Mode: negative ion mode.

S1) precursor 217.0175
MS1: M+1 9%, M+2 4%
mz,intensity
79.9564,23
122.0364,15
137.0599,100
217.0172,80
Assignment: Likely formula C8H10O5S ([M-H]-, ion C8H9O5S-). Likely class: Organic sulfuric acids and derivatives. tR 21 s. Energy setting: 57.
Annotated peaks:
- 137.0599: C8H9O2- (loss of SO3)
- 217.0172: C8H9O5S- precursor
Structure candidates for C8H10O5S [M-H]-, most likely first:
- 39% 2-methoxy-4-methylphenol sulfate, COc1cc(C)ccc1OS(=O)(=O)O
- 61% something else

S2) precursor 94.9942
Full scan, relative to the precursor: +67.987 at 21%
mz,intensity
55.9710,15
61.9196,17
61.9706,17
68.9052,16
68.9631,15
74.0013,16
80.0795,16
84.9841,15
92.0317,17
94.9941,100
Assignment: No confident match or formula. tR 23 s. Energy setting: 57.

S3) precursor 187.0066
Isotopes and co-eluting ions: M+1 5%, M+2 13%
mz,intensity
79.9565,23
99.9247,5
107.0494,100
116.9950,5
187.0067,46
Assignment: The ion is C7H7O4S-. Likely class: Organic sulfuric acids and derivatives. tR 23 s. Energy setting: 57.
Annotated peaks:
- 107.0494: C7H7O- (loss of SO3)
- 187.0067: C7H7O4S- precursor

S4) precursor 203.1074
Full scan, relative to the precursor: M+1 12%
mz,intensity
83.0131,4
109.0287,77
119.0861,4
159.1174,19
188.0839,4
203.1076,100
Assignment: The ion is C13H15O2-. tR 24 s. Energy setting: 57.
Annotated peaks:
- 83.0131: C4H3O2-
- 109.0287: C6H5O2- (loss of C7H10)
- 119.0861: C9H11- (loss of C4H4O2)
- 159.1174: C12H15- (loss of CO2)
- 203.1076: C13H15O2- precursor

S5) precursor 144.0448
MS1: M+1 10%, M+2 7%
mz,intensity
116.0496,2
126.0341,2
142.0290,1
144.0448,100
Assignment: Likely formula C9H7NO ([M-H]-, ion C9H6NO-). Likely class: Indoles and derivatives. tR 25 s. Energy setting: 57.
Annotated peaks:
- 116.0496: C8H6N- (loss of CO)
- 144.0448: C9H6NO- precursor

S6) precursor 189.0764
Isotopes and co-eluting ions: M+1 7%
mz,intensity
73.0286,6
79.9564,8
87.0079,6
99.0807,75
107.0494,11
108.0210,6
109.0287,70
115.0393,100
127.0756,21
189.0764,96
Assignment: The ion is C8H13O5-. tR 26 s. Energy setting: 57.
Annotated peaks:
- 73.0286: C3H5O2-
- 87.0079: C3H3O3-
- 99.0807: C6H11O- (loss of C2H2O4)
- 107.0494: C7H7O- (loss of CH6O4)
- 109.0287: C6H5O2- (loss of C2H8O3)
- 115.0393: C5H7O3- (loss of C3H6O2)
- 127.0756: C7H11O2- (loss of CH2O3)
- 189.0764: C8H13O5- precursor

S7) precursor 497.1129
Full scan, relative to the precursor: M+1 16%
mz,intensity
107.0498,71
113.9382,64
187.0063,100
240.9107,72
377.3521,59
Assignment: Unknown. tR 26 s. Energy setting: 57.

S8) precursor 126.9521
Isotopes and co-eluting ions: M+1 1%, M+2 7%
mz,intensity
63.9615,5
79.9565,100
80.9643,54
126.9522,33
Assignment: Likely formula CH4O3S2 ([M-H]-, ion CH3O3S2-). tR 27 s. Energy setting: 57.
Annotated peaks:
- 80.9643: HO3S- (loss of CH2S)
- 126.9522: CH3O3S2- precursor
Structure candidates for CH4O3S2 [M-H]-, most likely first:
- 38% sulfanylmethanesulfonic acid, O=S(=O)(O)CS
- 37% sulfosulfanylmethane, CSS(=O)(=O)O
- 25% something else

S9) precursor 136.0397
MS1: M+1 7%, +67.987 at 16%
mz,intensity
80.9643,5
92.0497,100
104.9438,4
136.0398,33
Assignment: Likely formula C7H7NO2 ([M-H]-, ion C7H6NO2-). tR 28 s. Energy setting: 57.
Annotated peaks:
- 92.0497: C6H6N- (loss of CO2)
- 136.0398: C7H6NO2- precursor
Structure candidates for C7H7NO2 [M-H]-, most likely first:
- 38% 4-aminobenzoic acid, Nc1ccc(C(=O)O)cc1
- 5% N-Hydroxybenzamide, O=C(NO)c1ccccc1
- 57% something else

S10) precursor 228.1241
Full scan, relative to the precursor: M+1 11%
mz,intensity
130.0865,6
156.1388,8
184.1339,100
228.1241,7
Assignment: Likely formula C11H19NO4 ([M-H]-, ion C11H18NO4-). Likely class: Carboxylic acids and derivatives. tR 29 s. Energy setting: 57.
Annotated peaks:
- 130.0865: C6H12NO2- (loss of C5H6O2)
- 156.1388: C9H18NO- (loss of C2O3)
- 184.1339: C10H18NO2- (loss of CO2)
- 228.1241: C11H18NO4- precursor

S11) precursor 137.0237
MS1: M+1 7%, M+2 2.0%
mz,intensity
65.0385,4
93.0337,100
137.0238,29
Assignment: Likely formula C7H6O3 ([M-H]-, ion C7H5O3-). tR 29 s. Energy setting: 57.
Annotated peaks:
- 65.0385: C5H5- (loss of C2O3)
- 93.0337: C6H5O- (loss of CO2)
- 137.0238: C7H5O3- precursor
Structure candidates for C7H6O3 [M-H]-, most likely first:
- 36% Salicylic acid, O=C(O)c1ccccc1O
- 10% 7-oxabicyclo[4.1.0]hepta-2,4-diene-2-carboxylic acid, O=C(O)C1=CC=CC2OC12
- 9% 4-Hydroxybenzoic acid, O=C(O)c1ccc(O)cc1
- 45% something else

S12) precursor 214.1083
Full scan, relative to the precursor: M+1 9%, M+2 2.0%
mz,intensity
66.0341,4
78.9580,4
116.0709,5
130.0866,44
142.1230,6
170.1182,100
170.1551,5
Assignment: Likely formula C10H17NO4 ([M-H]-, ion C10H16NO4-). tR 29 s. Energy setting: 57.
Annotated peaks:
- 66.0341: C4H4N-
- 116.0709: C5H10NO2- (loss of C5H6O2)
- 130.0866: C6H12NO2- (loss of C4H4O2)
- 142.1230: C8H16NO- (loss of C2O3)
- 170.1182: C9H16NO2- (loss of CO2)
Structure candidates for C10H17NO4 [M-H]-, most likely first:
- 24% 4-methyl-2-(2-oxobutanoylamino)pentanoic acid, CCC(=O)C(=O)NC(CC(C)C)C(=O)O
- 4% Dihydrokainic acid, CC(C)C1CNC(C(=O)O)C1CC(=O)O
- 4% 4-methyl-2-(4-oxobutanoylamino)pentanoic acid, CC(C)CC(NC(=O)CCC=O)C(=O)O
- 3% CCC(=O)C(=O)NC(C(=O)O)C(C)CC (in silico)
- 65% something else

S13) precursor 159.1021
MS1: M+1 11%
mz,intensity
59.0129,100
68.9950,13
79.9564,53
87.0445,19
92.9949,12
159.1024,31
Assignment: The ion is C8H15O3-. tR 30 s. Energy setting: 57.
Annotated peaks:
- 59.0129: C2H3O2-
- 87.0445: C4H7O2- (loss of C4H8O)
- 159.1024: C8H15O3- precursor
Structure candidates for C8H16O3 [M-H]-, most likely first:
- 35% 3-Hydroxyoctanoic acid, CCCCCC(O)CC(=O)O
- 65% something else

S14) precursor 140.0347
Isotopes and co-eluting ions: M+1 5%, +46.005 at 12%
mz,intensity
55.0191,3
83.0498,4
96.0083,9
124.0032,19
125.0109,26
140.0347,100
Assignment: Likely formula C6H7NO3 ([M-H]-, ion C6H6NO3-). tR 30 s. Energy setting: 57.
Annotated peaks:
- 55.0191: C3H3O- (loss of C3H3NO2)
- 96.0083: C4H2NO2- (loss of C2H4O)
- 140.0347: C6H6NO3- precursor

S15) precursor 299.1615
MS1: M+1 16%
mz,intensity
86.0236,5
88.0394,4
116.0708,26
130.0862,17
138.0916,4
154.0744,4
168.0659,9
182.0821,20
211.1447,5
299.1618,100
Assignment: The ion is C14H23N2O5-. Likely class: Carboxylic acids and derivatives. tR 30 s. Energy setting: 57.
Annotated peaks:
- 86.0236: C3H4NO2-
- 88.0394: C3H6NO2-
- 116.0708: C5H10NO2-
- 130.0862: C6H12NO2-
- 138.0916: C8H12NO-
- 168.0659: C8H10NO3-
- 182.0821: C9H12NO3-
- 211.1447: C11H19N2O2- (loss of C3H4O3)
- 299.1618: C14H23N2O5- precursor

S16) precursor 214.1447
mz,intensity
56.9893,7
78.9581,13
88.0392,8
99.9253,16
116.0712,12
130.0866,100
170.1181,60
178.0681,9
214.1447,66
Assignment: Likely formula C11H21NO3 ([M-H]-, ion C11H20NO3-). Likely class: Carboxylic acids and derivatives. tR 31 s. Energy setting: 57.
Annotated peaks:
- 88.0392: C3H6NO2-
- 116.0712: C5H10NO2- (loss of C6H10O)
- 130.0866: C6H12NO2- (loss of C5H8O)
- 170.1181: C9H16NO2- (loss of C2H4O)
- 214.1447: C11H20NO3- precursor

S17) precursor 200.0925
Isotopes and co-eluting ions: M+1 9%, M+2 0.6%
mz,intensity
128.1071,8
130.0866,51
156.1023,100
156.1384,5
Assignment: Likely formula C9H15NO4 ([M-H]-, ion C9H14NO4-). tR 32 s. Energy setting: 57.
Annotated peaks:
- 128.1071: C7H14NO- (loss of C2O3)
- 130.0866: C6H12NO2- (loss of C3H2O2)
- 156.1023: C8H14NO2- (loss of CO2)
Structure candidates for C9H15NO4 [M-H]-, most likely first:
- 10% 4-methyl-2-(2-oxopropanoylamino)pentanoic acid, CC(=O)C(=O)NC(CC(C)C)C(=O)O
- 90% something else

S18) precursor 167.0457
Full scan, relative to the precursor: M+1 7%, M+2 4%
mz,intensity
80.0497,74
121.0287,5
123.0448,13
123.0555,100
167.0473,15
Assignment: Likely formula C7H8N2O3 ([M-H]-, ion C7H7N2O3-). tR 33 s. Energy setting: 57.
Annotated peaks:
- 80.0497: C5H6N- (loss of C2HNO3)
- 123.0555: C6H7N2O- (loss of CO2)

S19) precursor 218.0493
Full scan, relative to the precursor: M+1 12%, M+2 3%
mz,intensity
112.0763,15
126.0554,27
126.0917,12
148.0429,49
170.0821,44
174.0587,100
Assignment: Likely formula C8H13NO4S ([M-H]-, ion C8H12NO4S-). Likely class: Carboxylic acids and derivatives. tR 34 s. Energy setting: 57.
Annotated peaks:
- 112.0763: C6H10NO-
- 126.0554: C6H8NO2- (loss of C2H4O2S)
- 126.0917: C7H12NO- (loss of CO3S)
- 148.0429: C5H10NO2S- (loss of C3H2O2)
- 170.0821: C8H12NO3- (loss of OS)
- 174.0587: C7H12NO2S- (loss of CO2)
Structure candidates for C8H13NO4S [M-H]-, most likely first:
- 21% CSCCC(NC(=O)C(C)=O)C(=O)O (in silico)
- 79% something else

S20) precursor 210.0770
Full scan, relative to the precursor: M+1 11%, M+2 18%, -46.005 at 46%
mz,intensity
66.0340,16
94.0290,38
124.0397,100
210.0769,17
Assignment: The ion is C10H12NO4-. tR 34 s. Energy setting: 57.
Annotated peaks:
- 66.0340: C4H4N-
- 94.0290: C5H4NO-
- 124.0397: C6H6NO2- (loss of C4H6O2)
- 210.0769: C10H12NO4- precursor

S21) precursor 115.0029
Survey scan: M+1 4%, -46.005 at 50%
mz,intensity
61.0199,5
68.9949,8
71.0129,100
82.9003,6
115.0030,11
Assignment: The ion is C4H3O4-. tR 34 s. Energy setting: 57.
Annotated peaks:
- 71.0129: C3H3O2- (loss of CO2)
- 115.0030: C4H3O4- precursor

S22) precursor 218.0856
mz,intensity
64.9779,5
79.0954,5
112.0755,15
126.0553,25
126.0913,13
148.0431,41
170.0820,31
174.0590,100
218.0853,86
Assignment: Likely formula C9H17NO3S ([M-H]-, ion C9H16NO3S-). Likely class: Carboxylic acids and derivatives. tR 34 s. Energy setting: 57.
Annotated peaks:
- 112.0755: C6H10NO-
- 126.0553: C6H8NO2- (loss of C3H8OS)
- 126.0913: C7H12NO- (loss of C2H4O2S)
- 148.0431: C5H10NO2S- (loss of C4H6O)
- 170.0820: C8H12NO3- (loss of CH4S)
- 174.0590: C7H12NO2S- (loss of C2H4O)
- 218.0853: C9H16NO3S- precursor
Structure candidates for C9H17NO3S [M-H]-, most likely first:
- 44% Met-C4:0, CCCC(=O)NC(CCSC)C(=O)O
- 5% 2-(2-methylpropanoylamino)-4-methylsulfanylbutanoic acid, CSCCC(NC(=O)C(C)C)C(=O)O (in silico)
- 4% CSCCC(NC(C)CC=O)C(=O)O (in silico)
- 47% something else

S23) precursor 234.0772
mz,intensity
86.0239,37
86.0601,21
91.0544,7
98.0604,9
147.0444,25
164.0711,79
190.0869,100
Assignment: Likely formula C12H13NO4 ([M-H]-, ion C12H12NO4-). Likely class: Carboxylic acids and derivatives. tR 34 s. Energy setting: 57.
Annotated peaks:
- 86.0239: C3H4NO2-
- 86.0601: C4H8NO-
- 91.0544: C7H7-
- 98.0604: C5H8NO-
- 147.0444: C9H7O2- (loss of C3H5NO2)
- 164.0711: C9H10NO2- (loss of C3H2O2)
- 190.0869: C11H12NO2- (loss of CO2)
Structure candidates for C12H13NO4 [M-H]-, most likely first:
- 29% 2-(2-oxopropanoylamino)-3-phenylpropanoic acid, CC(=O)C(=O)NC(Cc1ccccc1)C(=O)O
- 5% 2-[[(2S)-oxirane-2-carbonyl]amino]-3-phenylpropanoic acid, O=C(O)C(Cc1ccccc1)NC(=O)C1CO1
- 4% 2-(2-carboxyethylideneamino)-3-phenylpropanoic acid, O=C(O)CC=NC(Cc1ccccc1)C(=O)O
- 62% something else

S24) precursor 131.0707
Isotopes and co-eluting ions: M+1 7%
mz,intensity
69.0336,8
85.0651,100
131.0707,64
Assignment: The ion is C6H11O3-. tR 35 s. Energy setting: 57.
Annotated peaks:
- 69.0336: C4H5O- (loss of C2H6O2)
- 85.0651: C5H9O- (loss of CH2O2)
- 131.0707: C6H11O3- precursor

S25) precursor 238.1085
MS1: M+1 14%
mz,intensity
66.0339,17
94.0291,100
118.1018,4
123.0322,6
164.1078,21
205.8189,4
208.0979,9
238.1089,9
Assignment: Likely formula C12H17NO4 ([M-H]-, ion C12H16NO4-). tR 36 s. Energy setting: 57.
Annotated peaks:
- 66.0339: C4H4N-
- 94.0291: C5H4NO-
- 164.1078: C10H14NO- (loss of C2H2O3)
- 208.0979: C11H14NO3- (loss of CH2O)
- 238.1089: C12H16NO4- precursor
Structure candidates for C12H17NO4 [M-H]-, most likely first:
- 17% 1-(5-carboxypentyl)pyrraline, O=Cc1ccc(CO)n1CCCCCC(=O)O
- 7% 2-[2-formyl-5-(hydroxymethyl)pyrrol-1-yl]hexanoic acid, CCCCC(C(=O)O)n1c(C=O)ccc1CO
- 5% CC(C)CC(C(=O)O)n1c(C=O)ccc1CO (in silico)
- 3% CCC(C)C(C(=O)O)n1c(C=O)ccc1CO (in silico)
- 68% something else

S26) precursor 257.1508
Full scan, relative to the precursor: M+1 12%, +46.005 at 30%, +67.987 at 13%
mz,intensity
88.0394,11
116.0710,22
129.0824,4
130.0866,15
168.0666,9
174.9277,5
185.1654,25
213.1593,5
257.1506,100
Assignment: Likely formula C12H22N2O4 ([M-H]-, ion C12H21N2O4-). Likely class: Carboxylic acids and derivatives. tR 37 s. Energy setting: 57.
Annotated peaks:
- 88.0394: C3H6NO2-
- 116.0710: C5H10NO2-
- 130.0866: C6H12NO2-
- 168.0666: C8H10NO3- (loss of C4H11NO)
- 185.1654: C10H21N2O- (loss of C2O3)
- 213.1593: C11H21N2O2- (loss of CO2)
- 257.1506: C12H21N2O4- precursor
Structure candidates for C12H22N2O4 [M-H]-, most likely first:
- 7% CCC(C)C(NC=O)C(=O)NC(C(=O)O)C(C)C (in silico)
- 6% CC(C)CC(NC=O)C(=O)NC(C(=O)O)C(C)C (in silico)
- 87% something else

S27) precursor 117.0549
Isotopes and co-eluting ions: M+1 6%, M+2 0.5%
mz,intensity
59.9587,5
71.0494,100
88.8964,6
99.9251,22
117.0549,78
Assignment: The ion is C5H9O3-. tR 37 s. Energy setting: 57.
Annotated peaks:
- 71.0494: C4H7O- (loss of CH2O2)
- 117.0549: C5H9O3- precursor

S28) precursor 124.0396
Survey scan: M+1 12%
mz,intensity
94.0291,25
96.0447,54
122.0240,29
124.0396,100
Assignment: Likely formula C6H7NO2 ([M-H]-, ion C6H6NO2-). tR 39 s. Energy setting: 57.
Annotated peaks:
- 94.0291: C5H4NO- (loss of CH2O)
- 96.0447: C5H6NO- (loss of CO)
- 124.0396: C6H6NO2- precursor
Structure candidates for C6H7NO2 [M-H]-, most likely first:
- 14% 5-(hydroxymethyl)-1H-pyrrole-2-carbaldehyde, O=Cc1ccc(CO)[nH]1
- 3% 4-(hydroxymethyl)-1H-pyrrole-2-carbaldehyde, O=Cc1cc(CO)c[nH]1
- 83% something else

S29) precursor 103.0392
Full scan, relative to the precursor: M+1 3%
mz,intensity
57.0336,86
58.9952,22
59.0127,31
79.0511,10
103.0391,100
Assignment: The ion is C4H7O3-. tR 40 s. Energy setting: 57.
Annotated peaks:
- 57.0336: C3H5O- (loss of CH2O2)
- 59.0127: C2H3O2- (loss of C2H4O)
- 103.0391: C4H7O3- precursor

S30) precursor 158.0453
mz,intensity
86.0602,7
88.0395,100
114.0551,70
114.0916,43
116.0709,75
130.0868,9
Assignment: Likely formula C6H9NO4 ([M-H]-, ion C6H8NO4-). tR 42 s. Energy setting: 57.
Annotated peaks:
- 86.0602: C4H8NO- (loss of C2O3)
- 88.0395: C3H6NO2- (loss of C3H2O2)
- 114.0551: C5H8NO2- (loss of CO2)
Structure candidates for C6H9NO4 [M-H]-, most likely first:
- 33% 2-(2-oxopropanoylamino)propanoic acid, CC(=O)C(=O)NC(C)C(=O)O
- 67% something else

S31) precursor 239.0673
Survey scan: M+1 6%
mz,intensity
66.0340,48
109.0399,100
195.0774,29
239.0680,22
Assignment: Likely formula C10H12N2O5 ([M-H]-, ion C10H11N2O5-). tR 42 s. Energy setting: 57.
Annotated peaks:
- 66.0340: C4H4N-
- 109.0399: C5H5N2O-
- 195.0774: C9H11N2O3- (loss of CO2)
- 239.0680: C10H11N2O5- precursor
Structure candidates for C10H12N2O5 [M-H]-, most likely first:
- 18% 2-(1H-pyrrole-2-carbonylamino)pentanedioic acid, O=C(O)CCC(NC(=O)c1ccc[nH]1)C(=O)O
- 82% something else

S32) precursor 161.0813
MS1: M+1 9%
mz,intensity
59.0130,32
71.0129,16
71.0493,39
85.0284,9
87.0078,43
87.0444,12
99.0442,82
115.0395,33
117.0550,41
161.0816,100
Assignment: The ion is C7H13O4-. tR 47 s. Energy setting: 57.
Annotated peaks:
- 59.0130: C2H3O2-
- 71.0129: C3H3O2- (loss of C4H10O2)
- 71.0493: C4H7O- (loss of C3H6O3)
- 85.0284: C4H5O2- (loss of C3H8O2)
- 87.0078: C3H3O3- (loss of C4H10O)
- 87.0444: C4H7O2- (loss of C3H6O2)
- 99.0442: C5H7O2- (loss of C2H6O2)
- 115.0395: C5H7O3- (loss of C2H6O)
- 117.0550: C5H9O3- (loss of C2H4O)
- 161.0816: C7H13O4- precursor

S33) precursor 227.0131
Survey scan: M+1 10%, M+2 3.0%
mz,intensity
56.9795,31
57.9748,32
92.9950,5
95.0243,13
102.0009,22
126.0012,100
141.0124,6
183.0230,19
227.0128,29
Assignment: Likely formula C8H8N2O4S ([M-H]-, ion C8H7N2O4S-). tR 47 s. Energy setting: 57.
Annotated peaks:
- 56.9795: C2HS-
- 57.9748: CNS-
- 95.0243: C4H3N2O-
- 102.0009: C3H4NOS-
- 126.0012: C5H4NOS-
- 141.0124: C5H5N2OS- (loss of C3H2O3)
- 183.0230: C7H7N2O2S- (loss of CO2)
- 227.0128: C8H7N2O4S- precursor

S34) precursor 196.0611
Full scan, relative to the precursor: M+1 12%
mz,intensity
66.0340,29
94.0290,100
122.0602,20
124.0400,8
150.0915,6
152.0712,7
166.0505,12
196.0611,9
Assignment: Likely formula C9H11NO4 ([M-H]-, ion C9H10NO4-). tR 49 s. Energy setting: 57.
Annotated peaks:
- 66.0340: C4H4N-
- 94.0290: C5H4NO-
- 122.0602: C7H8NO- (loss of C2H2O3)
- 124.0400: C6H6NO2- (loss of C3H4O2)
- 152.0712: C8H10NO2- (loss of CO2)
- 166.0505: C8H8NO3- (loss of CH2O)
- 196.0611: C9H10NO4- precursor
Structure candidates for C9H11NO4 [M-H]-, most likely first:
- 6% alapyridaine, CC(C(=O)[O-])[n+]1cc(O)ccc1CO
- 3% 2-[2-formyl-5-(hydroxymethyl)pyrrol-1-yl]propanoic acid, CC(C(=O)O)n1c(C=O)ccc1CO (in silico)
- 3% CCn1cc(C(=O)O)c(=O)cc1CO (in silico)
- 88% something else

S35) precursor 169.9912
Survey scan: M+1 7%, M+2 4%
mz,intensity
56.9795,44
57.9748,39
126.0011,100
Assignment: Likely formula C6H5NO3S ([M-H]-, ion C6H4NO3S-). tR 49 s. Energy setting: 57.
Annotated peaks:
- 56.9795: C2HS-
- 57.9748: CNS-
- 126.0011: C5H4NOS- (loss of CO2)
Structure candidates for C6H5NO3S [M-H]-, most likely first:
- 23% 2-acetyl-1,3-thiazole-4-carboxylic acid, CC(=O)c1nc(C(=O)O)cs1
- 4% 5-acetyl-1,3-thiazole-2-carboxylic acid, CC(=O)c1cnc(C(=O)O)s1
- 3% 2-acetyl-1,3-thiazole-5-carboxylic acid, CC(=O)c1ncc(C(=O)O)s1
- 70% something else

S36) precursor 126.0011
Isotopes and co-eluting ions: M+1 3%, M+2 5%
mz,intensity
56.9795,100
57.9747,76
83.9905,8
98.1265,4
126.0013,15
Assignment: Likely formula C5H5NOS ([M-H]-, ion C5H4NOS-). tR 49 s. Energy setting: 57.
Annotated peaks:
- 56.9795: C2HS- (loss of C3H3NO)
- 57.9747: CNS- (loss of C4H4O)
- 83.9905: C3H2NS- (loss of C2H2O)
- 126.0013: C5H4NOS- precursor
Structure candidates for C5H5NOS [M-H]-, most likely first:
- 11% 2-sulfanyl-1H-pyridin-4-one, O=c1cc[nH]c(S)c1
- 4% 2-Acetylthiazole, CC(=O)c1nccs1
- 85% something else

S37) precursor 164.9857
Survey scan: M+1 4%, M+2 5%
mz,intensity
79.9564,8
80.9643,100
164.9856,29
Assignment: Likely formula C4H6O5S ([M-H]-, ion C4H5O5S-). tR 50 s. Energy setting: 57.
Annotated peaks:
- 80.9643: HO3S- (loss of C4H4O2)
- 164.9856: C4H5O5S- precursor
Structure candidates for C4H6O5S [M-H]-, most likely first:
- 20% 5-oxooxolane-3-sulfonic acid, O=C1CC(S(=O)(=O)O)CO1
- 10% 5-oxooxolane-2-sulfonic acid, O=C1CCC(S(=O)(=O)O)O1
- 4% 2-oxooxolane-3-sulfonic acid, O=C1OCCC1S(=O)(=O)O
- 66% something else

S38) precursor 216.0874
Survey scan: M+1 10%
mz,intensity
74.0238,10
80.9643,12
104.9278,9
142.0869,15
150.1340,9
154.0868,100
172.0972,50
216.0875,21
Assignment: Likely formula C9H15NO5 ([M-H]-, ion C9H14NO5-). tR 50 s. Energy setting: 57.
Annotated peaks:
- 74.0238: C2H4NO2-
- 142.0869: C7H12NO2- (loss of C2H2O3)
- 154.0868: C8H12NO2- (loss of CH2O3)
- 172.0972: C8H14NO3- (loss of CO2)
- 216.0875: C9H14NO5- precursor

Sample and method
Acquired on: Thermo Q Exactive HF hybrid Orbitrap
Preparation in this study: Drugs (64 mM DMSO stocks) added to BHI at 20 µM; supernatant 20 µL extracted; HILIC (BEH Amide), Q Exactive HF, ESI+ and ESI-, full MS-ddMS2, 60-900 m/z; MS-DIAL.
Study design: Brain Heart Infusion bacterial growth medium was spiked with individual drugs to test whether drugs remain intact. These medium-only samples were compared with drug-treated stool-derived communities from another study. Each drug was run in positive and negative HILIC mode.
Run details: run type: medium control; dose: 20 µM; medium: Brain Heart Infusion; material: bacterial growth medium; treatment: PicrotinPicrotoxinin
Title: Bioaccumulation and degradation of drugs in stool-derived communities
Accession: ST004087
